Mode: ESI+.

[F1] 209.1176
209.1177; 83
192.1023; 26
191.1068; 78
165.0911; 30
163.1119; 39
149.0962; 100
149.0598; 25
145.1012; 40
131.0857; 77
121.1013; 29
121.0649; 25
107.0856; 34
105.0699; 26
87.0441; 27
Ion formula C12H17O3+; adduct and structure open. It comes off at 141 s.
Fragment ions: 87.0441 = C4H7O2+; 105.0699 = C8H9+; 107.0856 = C8H11+; 121.0649 = C8H9O+; 121.1013 = C9H13+; 131.0857 = C10H11+; 145.1012 = C11H13+; 149.0598 = C9H9O2+; 149.0962 = C10H13O+; 163.1119 = C11H15O+; 165.0911 = C10H13O2+; 191.1068 = C12H15O2+; 209.1177 = C12H17O3+ precursor

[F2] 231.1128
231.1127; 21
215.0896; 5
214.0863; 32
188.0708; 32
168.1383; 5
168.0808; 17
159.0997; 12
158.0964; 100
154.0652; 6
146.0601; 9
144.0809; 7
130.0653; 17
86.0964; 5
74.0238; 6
Neutral formula C13H14N2O2 ([M+H]+); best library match Tetrahydroharman-3-carboxylic acid, SMILES CC1NC(C(=O)O)Cc2c1[nH]c1ccccc21. Belongs to Harmala alkaloids. It comes off at 142 s.
Fragment ions: 74.0238 = C2H4NO2+; 130.0653 = C9H8N+ indolylmethyl (quinolinium); 144.0809 = C10H10N+; 146.0601 = C9H8NO+; 154.0652 = C11H8N+; 158.0964 = C11H12N+; 168.0808 = C12H10N+; 188.0708 = C11H10NO2+; 214.0863 = C13H12NO2+; 231.1127 = C13H15N2O2+ precursor

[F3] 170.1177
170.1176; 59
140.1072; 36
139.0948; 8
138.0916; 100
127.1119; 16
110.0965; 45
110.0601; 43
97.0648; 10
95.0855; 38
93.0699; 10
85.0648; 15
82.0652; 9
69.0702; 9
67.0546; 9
Ion formula C9H16NO2+; adduct and structure open. It comes off at 151 s.
Fragment ions: 67.0546 = C5H7+; 69.0702 = C5H9+; 82.0652 = C5H8N+; 85.0648 = C5H9O+; 93.0699 = C7H9+; 95.0855 = C7H11+; 97.0648 = C6H9O+; 110.0601 = C6H8NO+; 110.0965 = C7H12N+; 127.1119 = C8H15O+; 138.0916 = C8H12NO+; 140.1072 = C8H14NO+; 170.1176 = C9H16NO2+ precursor

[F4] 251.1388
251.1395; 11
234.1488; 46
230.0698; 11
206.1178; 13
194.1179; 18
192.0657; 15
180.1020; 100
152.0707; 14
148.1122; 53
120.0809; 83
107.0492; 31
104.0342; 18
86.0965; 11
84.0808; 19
Ion C13H19N2O3+, likely [M+H]+ of C13H18N2O3; structure open. Likely class: Carboxylic acids and derivatives. It comes off at 145 s.
Fragment ions: 84.0808 = C5H10N+; 86.0965 = C5H12N+; 104.0342 = C3H6NO3+; 107.0492 = C7H7O+; 120.0809 = C8H10N+; 148.1122 = C10H14N+; 152.0707 = C8H10NO2+; 180.1020 = C10H14NO2+; 192.0657 = C10H10NO3+; 194.1179 = C11H16NO2+; 206.1178 = C12H16NO2+; 251.1395 = C13H19N2O3+ precursor

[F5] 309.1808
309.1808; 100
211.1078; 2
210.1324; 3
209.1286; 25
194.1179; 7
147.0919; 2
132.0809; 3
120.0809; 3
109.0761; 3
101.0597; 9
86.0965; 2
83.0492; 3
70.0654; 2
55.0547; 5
Ion formula probably C16H25N2O4+. It comes off at 141 s.
Fragment ions: 55.0547 = C4H7+; 70.0654 = C4H8N+; 83.0492 = C5H7O+; 86.0965 = C5H12N+; 101.0597 = C5H9O2+; 109.0761 = C6H9N2+; 120.0809 = C8H10N+; 132.0809 = C9H10N+; 147.0919 = C9H11N2+; 194.1179 = C11H16NO2+; 209.1286 = C11H17N2O2+; 211.1078 = C10H15N2O3+; 309.1808 = C16H25N2O4+ precursor

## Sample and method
Source: Homo sapiens
MS platform: Q Exactive
Preparation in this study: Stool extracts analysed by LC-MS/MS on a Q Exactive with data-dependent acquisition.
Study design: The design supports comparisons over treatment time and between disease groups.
Time: week 4
Material: feces
Clinical group: Crohn's disease
Study: Untargeted Metabolomics Samples UCSD
